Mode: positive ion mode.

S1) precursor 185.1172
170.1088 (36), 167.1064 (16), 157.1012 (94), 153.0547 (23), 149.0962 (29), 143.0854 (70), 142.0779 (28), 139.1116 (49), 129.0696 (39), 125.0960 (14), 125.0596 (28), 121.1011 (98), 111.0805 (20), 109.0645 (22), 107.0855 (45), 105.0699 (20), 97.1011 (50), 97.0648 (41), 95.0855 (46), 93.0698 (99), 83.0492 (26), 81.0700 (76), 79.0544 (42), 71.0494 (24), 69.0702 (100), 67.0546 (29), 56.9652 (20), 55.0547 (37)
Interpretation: Ion C10H17O3+, likely [M+H]+ of C10H16O3; structure open. (p = 0.71). Elutes at 225 s.
Ranked candidates: Sebacic acid, O=C(O)CCCCCCCCC(=O)O as [M+H-H2O]+ (0.07); oxacycloundecane-2,3-dione, O=C1CCCCCCCCOC1=O as [M+H]+ (0.07); 9-methyloxecane-2,8-dione, CC1COC(=O)CCCCCC1=O as [M+H]+ (0.05); oxacycloundecane-2,11-dione, O=C1CCCCCCCCC(=O)O1 as [M+H]+ (0.04); 3-pentyloxane-2,6-dione, CCCCCC1CCC(=O)OC1=O as [M+H]+ (0.03); not listed (0.74)

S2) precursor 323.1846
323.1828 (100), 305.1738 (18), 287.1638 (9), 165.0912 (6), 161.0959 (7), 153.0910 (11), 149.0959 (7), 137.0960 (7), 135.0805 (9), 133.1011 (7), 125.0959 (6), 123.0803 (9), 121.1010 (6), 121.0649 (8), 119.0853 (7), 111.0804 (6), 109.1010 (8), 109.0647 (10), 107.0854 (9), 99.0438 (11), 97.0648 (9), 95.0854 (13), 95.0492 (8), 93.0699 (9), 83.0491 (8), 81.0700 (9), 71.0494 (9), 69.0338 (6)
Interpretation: No confident match or formula. Elutes at 225 s.

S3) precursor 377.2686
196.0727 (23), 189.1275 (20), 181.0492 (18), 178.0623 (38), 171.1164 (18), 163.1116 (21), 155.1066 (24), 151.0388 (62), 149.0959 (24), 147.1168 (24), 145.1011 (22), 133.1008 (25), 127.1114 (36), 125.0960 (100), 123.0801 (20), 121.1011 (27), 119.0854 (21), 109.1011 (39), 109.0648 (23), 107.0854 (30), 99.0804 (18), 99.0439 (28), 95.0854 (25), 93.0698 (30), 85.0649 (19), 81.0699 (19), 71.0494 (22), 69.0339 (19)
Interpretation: Ion formula C23H37O4+; adduct and structure open. (p = 1.00). Elutes at 222 s.

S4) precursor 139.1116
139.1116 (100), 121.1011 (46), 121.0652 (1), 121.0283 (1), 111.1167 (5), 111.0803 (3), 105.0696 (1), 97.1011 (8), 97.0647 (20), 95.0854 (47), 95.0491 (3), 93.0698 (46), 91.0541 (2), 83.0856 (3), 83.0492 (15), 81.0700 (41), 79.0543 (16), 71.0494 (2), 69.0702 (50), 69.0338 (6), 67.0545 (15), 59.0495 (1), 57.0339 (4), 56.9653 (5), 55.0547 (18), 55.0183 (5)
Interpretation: Ion formula C9H15O+; adduct and structure open. (p = 1.00). Elutes at 224 s.

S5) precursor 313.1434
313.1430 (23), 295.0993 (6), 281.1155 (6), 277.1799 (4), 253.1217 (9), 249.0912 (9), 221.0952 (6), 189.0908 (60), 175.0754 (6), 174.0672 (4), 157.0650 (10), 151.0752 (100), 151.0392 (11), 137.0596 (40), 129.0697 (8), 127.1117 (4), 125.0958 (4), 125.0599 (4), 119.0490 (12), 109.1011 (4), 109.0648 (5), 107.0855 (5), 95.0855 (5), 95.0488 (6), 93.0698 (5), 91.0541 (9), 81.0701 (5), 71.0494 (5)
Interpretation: Ion formula C19H21O4+; adduct and structure open. (p = 1.00). Elutes at 216 s.

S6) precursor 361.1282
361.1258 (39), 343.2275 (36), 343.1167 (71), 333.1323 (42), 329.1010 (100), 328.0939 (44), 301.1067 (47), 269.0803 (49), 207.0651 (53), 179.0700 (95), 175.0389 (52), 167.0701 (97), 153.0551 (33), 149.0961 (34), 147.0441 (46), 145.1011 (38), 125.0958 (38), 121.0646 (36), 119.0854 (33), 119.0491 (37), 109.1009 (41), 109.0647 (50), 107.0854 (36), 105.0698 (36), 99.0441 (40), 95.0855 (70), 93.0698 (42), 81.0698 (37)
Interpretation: Ion formula C19H21O7+; adduct and structure open. (p = 1.00). Elutes at 225 s.

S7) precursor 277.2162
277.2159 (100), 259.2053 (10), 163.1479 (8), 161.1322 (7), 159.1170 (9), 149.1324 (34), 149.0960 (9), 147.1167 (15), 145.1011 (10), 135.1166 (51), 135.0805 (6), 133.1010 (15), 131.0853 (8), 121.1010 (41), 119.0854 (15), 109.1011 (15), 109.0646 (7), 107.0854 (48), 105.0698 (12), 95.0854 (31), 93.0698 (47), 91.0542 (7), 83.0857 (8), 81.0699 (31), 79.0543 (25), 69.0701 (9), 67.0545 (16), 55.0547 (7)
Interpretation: Ion formula C18H29O2+; adduct and structure open. (p = 1.00). Elutes at 226 s.

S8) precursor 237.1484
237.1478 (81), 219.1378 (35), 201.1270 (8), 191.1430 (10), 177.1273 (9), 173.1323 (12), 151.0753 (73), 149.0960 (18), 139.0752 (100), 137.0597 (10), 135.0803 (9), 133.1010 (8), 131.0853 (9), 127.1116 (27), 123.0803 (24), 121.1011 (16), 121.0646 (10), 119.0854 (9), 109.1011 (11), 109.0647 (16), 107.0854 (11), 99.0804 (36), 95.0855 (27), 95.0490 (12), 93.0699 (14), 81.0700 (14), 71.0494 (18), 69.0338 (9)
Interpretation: Ion formula C14H21O3+; adduct and structure open. (p = 1.00). Elutes at 219 s.

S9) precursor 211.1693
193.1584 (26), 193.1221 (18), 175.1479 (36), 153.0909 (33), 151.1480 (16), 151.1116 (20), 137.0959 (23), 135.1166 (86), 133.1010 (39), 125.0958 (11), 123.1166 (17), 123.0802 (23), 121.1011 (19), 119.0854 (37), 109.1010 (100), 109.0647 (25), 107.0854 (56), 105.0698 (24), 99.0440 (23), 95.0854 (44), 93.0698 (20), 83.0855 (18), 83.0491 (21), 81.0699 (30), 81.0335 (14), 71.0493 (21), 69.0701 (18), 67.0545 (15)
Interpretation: Ion formula C13H23O2+; adduct and structure open. (p = 1.00). Elutes at 226 s.

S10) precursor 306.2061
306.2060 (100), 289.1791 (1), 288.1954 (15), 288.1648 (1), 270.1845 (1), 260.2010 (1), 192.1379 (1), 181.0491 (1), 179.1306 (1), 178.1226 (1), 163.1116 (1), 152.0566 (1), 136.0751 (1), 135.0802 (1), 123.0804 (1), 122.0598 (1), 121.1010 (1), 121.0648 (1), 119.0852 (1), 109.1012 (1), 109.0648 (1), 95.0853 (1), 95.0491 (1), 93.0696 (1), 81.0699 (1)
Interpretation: Ion C18H28NO3+, likely [M+H]+ of C18H27NO3; structure open. (p = 0.80). Elutes at 221 s.

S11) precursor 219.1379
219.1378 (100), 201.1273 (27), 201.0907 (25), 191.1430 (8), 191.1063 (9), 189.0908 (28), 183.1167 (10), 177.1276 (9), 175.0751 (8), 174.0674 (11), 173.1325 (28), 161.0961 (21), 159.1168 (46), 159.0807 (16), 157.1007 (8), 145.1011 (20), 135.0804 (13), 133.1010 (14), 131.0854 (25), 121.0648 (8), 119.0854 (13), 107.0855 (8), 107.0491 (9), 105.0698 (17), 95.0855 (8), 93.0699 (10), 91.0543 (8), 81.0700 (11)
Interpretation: Ion formula C14H19O2+; adduct and structure open. (p = 1.00) May be an in-source fragment of S8. Elutes at 221 s.

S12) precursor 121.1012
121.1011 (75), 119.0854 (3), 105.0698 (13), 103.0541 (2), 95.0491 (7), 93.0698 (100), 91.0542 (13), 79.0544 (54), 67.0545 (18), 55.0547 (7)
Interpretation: Ion formula C9H13+; adduct and structure open. May be an in-source fragment. (p = 1.00). Elutes at 224 s.

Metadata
Source given for the study: environmental samples
MS platform: Q Exactive
Method: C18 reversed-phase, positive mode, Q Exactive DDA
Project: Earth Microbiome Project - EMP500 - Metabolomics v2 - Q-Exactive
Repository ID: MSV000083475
